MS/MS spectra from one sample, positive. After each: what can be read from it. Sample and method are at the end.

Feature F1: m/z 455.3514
95.0796, 12
119.0808, 9
123.1134, 17
137.1280, 10
187.1438, 8
189.1671, 8
229.1943, 7 <C17H25+>
245.2256, 54 <C18H29+>
269.2234, 12 <C20H29+>
271.1545, 7
325.2906, 100 <C24H37+>
326.2910, 35
391.3389, 7
395.3260, 10 <C28H43O+ (C2H4O2 lost)>
409.3580, 12
410.3661, 9
419.3599, 8
437.3384, 22 <C30H45O2+ (H2O lost)>
438.3354, 12
439.3560, 20
453.3349, 19
455.3506, 70 <precursor>
-> The ion is C30H47O3+. Estimated probability 0.96. tR 312 s.

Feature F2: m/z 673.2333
153.0488, 3
181.0469, 100 <C9H9O4+>
182.0500, 11
185.0769, 12
197.0812, 5 <C10H13O4+>
198.0816, 3
199.0597, 14 <C9H11O5+>
221.0812, 3
227.0846, 2
235.0962, 2
251.0925, 6 <C13H15O5+>
275.0880, 3
277.1052, 2
295.1184, 11 <C15H19O6+>
296.1264, 3
313.1233, 3
325.0904, 3
331.1348, 3
343.1004, 19 <C15H19O9+>
344.1084, 4
369.2275, 4
671.3491, 6
-> Likely formula C30H40O17 ([M+H]+, ion C30H41O17+). Likely class: Tannins. Estimated probability 0.96. tR 163 s.

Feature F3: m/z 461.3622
133.1002, 5 <C10H13+>
137.1256, 5
153.0914, 5 <C9H13O2+>
185.1262, 8
211.1452, 6 <C16H19+>
213.1612, 6 <C16H21+>
239.1852, 5
245.1525, 10 <C16H21O2+>
271.1708, 8
285.1857, 14
379.3354, 25 <C28H43+ (CH6O4 lost)>
381.3483, 16 <C28H45+ (CH4O4 lost)>
397.3514, 11
422.3430, 8
425.3411, 100 <C29H45O2+ (2 H2O lost)>
426.3431, 28
427.3377, 6
443.3517, 27 <C29H47O3+ (H2O lost)>
444.3501, 6
459.2950, 13
459.3446, 5
459.3867, 7
-> The ion is C29H49O4+. Estimated probability 0.93. tR 313 s.

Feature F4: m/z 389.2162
85.0235, 5
109.1210, 4
125.0891, 6
137.0246, 5
149.0906, 14
163.1448, 16
181.0555, 5
191.1404, 33 <C13H19O+>
192.1452, 10
205.1140, 4
209.1510, 100 <C13H21O2+>
210.1497, 13
211.0645, 5
211.1652, 6
225.1461, 4 <C13H21O3+>
227.1616, 17 <C13H23O3+>
233.0782, 4
265.0997, 4
274.0763, 4
289.1008, 4
373.1578, 6
387.2440, 9
-> Likely formula C19H32O8 ([M+H]+, ion C19H33O8+). Estimated probability 0.93. tR 149 s.
Candidates for C19H32O8 [M+H]+, with the chance of each: icariside B5, CC1=CC(=O)CC(C)(C)C1(O)CCC(C)OC1OC(CO)C(O)C(O)C1O 21%; Ascleposide E, CC(=O)CCC1C2(C)COC1(C)CC(OC1OC(CO)C(O)C(O)C1O)C2 11%; 5a,6a-Epoxy-7E-megastigmene-3a,9e-diol 3-glucoside, CC(O)C=CC12OC1(C)CC(OC1OC(CO)C(O)C(O)C1O)CC2(C)C 6%; none of these 62%

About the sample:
Organism: Homo sapiens
Mass spectrometer: maXis
Clinical group: healthy
Material: skin
Data set: DrugMetabolism
